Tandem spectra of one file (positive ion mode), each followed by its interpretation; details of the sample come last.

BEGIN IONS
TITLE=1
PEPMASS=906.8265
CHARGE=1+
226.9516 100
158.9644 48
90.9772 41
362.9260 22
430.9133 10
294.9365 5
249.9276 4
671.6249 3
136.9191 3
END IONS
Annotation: No confident match or formula. Eluted at 12.8 min.

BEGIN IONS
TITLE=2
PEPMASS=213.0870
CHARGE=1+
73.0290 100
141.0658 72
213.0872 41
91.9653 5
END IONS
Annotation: C9H13N2O4+; most likely C9H12N2O4 as [M+H]+. No structure assigned. Estimated probability 0.90. Eluted at 12.9 min.
Assigned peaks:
- 213.0872: C9H13N2O4+ precursor
- 141.0658: C6H9N2O2+
- 73.0290: C3H5O2+

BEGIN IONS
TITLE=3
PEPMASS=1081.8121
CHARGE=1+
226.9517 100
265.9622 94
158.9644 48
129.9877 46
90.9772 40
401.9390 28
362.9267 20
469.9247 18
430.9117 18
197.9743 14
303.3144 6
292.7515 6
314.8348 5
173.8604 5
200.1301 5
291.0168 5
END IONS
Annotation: No annotation. Eluted at 13.2 min.

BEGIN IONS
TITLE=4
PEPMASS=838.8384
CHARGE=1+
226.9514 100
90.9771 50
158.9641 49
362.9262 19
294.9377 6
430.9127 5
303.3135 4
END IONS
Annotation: No annotation. Eluted at 13.4 min.

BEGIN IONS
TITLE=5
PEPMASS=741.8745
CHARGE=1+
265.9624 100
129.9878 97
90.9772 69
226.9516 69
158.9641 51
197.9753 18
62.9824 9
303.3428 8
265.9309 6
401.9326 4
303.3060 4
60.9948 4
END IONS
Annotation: No confident match or formula. Eluted at 13.7 min.

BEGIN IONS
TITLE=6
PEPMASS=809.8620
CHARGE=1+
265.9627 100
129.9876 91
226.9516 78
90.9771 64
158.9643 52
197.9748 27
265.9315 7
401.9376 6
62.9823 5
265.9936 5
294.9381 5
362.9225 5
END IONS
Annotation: Unknown. Eluted at 13.7 min.

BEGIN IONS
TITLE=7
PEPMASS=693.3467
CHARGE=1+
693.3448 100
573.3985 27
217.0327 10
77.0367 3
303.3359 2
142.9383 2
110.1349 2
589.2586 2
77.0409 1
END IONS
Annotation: Not annotated. Eluted at 13.8 min.

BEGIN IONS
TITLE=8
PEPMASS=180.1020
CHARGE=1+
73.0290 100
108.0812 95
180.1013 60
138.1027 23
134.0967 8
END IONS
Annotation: The ion is C10H14NO2+. Estimated probability 1.00. Eluted at 13.9 min.
Assigned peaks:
- 180.1013: C10H14NO2+ precursor
- 134.0967: C9H12N+
- 108.0812: C7H10N+
- 73.0290: C3H5O2+

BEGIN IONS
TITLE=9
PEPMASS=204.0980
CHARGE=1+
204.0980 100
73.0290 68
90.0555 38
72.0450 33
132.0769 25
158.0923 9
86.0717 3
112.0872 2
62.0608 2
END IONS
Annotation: Best ion formula, uncertain: C7H14N3O4+. Estimated probability 0.82. Eluted at 13.9 min.
Assigned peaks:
- 204.0980: C7H14N3O4+ precursor
- 158.0923: C6H12N3O2+
- 132.0769: C4H10N3O2+
- 90.0555: C3H8NO2+
- 86.0717: C3H8N3+
- 73.0290: C3H5O2+
- 72.0450: C3H6NO+

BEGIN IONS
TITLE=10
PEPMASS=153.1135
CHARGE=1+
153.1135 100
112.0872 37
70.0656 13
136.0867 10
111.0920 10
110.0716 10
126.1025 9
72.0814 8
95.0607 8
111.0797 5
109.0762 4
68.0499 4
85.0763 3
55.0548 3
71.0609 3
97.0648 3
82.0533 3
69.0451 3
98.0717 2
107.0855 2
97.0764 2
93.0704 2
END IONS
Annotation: The ion is C7H13N4+. Estimated probability 1.00. Eluted at 14.3 min.
Assigned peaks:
- 153.1135: C7H13N4+ precursor
- 136.0867: C7H10N3+
- 126.1025: C6H12N3+
- 112.0872: C5H10N3+
- 111.0920: C6H11N2+
- 110.0716: C5H8N3+
- 109.0762: C6H9N2+
- 98.0717: C4H8N3+
- 97.0764: C5H9N2+
- 95.0607: C5H7N2+
- 85.0763: C4H9N2+
- 72.0814: C4H10N+
- 71.0609: C3H7N2+
- 70.0656: C4H8N+
- 69.0451: C3H5N2+
- 68.0499: C4H6N+
- 55.0548: C4H7+

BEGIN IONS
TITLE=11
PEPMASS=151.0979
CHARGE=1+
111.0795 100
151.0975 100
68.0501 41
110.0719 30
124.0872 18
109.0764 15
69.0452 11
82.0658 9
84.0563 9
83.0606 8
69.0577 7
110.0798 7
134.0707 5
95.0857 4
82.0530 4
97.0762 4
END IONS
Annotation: The ion is C7H11N4+. Estimated probability 0.99. Eluted at 14.3 min.
Assigned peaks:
- 151.0975: C7H11N4+ precursor
- 124.0872: C6H10N3+
- 110.0719: C5H8N3+
- 109.0764: C6H9N2+
- 84.0563: C3H6N3+
- 83.0606: C4H7N2+
- 82.0658: C5H8N+
- 69.0452: C3H5N2+
- 68.0501: C4H6N+

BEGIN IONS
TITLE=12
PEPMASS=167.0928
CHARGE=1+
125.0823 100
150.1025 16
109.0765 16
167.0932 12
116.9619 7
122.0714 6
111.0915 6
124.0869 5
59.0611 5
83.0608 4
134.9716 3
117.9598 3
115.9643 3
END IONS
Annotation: Best ion formula, uncertain: C7H11N4O+. Estimated probability 0.61. Eluted at 14.5 min.
Assigned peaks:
- 167.0932: C7H11N4O+ precursor
- 125.0823: C5H9N4+
- 124.0869: C6H10N3+
- 122.0714: C6H8N3+
- 111.0915: C6H11N2+
- 109.0765: C6H9N2+
- 59.0611: C2H7N2+

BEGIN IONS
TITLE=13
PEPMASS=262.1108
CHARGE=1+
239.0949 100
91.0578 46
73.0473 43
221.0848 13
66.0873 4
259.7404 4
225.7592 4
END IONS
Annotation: No confident match or formula. Eluted at 14.7 min.

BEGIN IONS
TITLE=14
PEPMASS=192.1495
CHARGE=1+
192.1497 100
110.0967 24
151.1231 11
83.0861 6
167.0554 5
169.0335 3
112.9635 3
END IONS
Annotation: The ion is C11H18N3+. Estimated probability 1.00. Eluted at 14.7 min.
Assigned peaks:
- 192.1497: C11H18N3+ precursor
- 151.1231: C9H15N2+
- 110.0967: C7H12N+
- 83.0861: C6H11+

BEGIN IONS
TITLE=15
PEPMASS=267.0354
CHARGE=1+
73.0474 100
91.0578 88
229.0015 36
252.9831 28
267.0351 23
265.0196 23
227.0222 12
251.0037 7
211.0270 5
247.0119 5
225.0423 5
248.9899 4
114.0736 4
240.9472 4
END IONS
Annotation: Unassigned. Eluted at 14.8 min.

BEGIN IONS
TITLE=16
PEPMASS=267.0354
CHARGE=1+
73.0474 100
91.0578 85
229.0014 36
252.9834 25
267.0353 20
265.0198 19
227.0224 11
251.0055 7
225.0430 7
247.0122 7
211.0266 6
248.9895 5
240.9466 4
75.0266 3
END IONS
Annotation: No annotation. Eluted at 15.2 min.

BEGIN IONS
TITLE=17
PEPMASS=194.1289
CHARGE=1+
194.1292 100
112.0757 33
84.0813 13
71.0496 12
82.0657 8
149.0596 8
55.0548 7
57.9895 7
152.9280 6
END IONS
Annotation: The ion is C10H16N3O+. Estimated probability 0.99. Eluted at 15.8 min.
Assigned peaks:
- 194.1292: C10H16N3O+ precursor
- 112.0757: C6H10NO+
- 84.0813: C5H10N+
- 82.0657: C5H8N+
- 71.0496: C4H7O+
- 55.0548: C4H7+

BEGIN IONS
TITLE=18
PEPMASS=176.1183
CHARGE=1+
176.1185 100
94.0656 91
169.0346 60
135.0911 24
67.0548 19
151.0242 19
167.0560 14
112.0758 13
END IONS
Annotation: The ion is C10H14N3+. Estimated probability 0.99. Eluted at 15.8 min.
Assigned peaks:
- 176.1185: C10H14N3+ precursor
- 135.0911: C8H11N2+
- 94.0656: C6H8N+
- 67.0548: C5H7+

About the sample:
MS platform: Q Exactive HF
Study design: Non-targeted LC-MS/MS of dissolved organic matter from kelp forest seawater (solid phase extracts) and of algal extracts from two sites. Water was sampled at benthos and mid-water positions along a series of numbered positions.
Run type: blank
Study: Non-targeted Metabolomics from Kelp Forest Dissolved Organic Matter
Keywords: Dissolved Organic Matter, DOM, Metabolomics, Kelp, Algae
Repository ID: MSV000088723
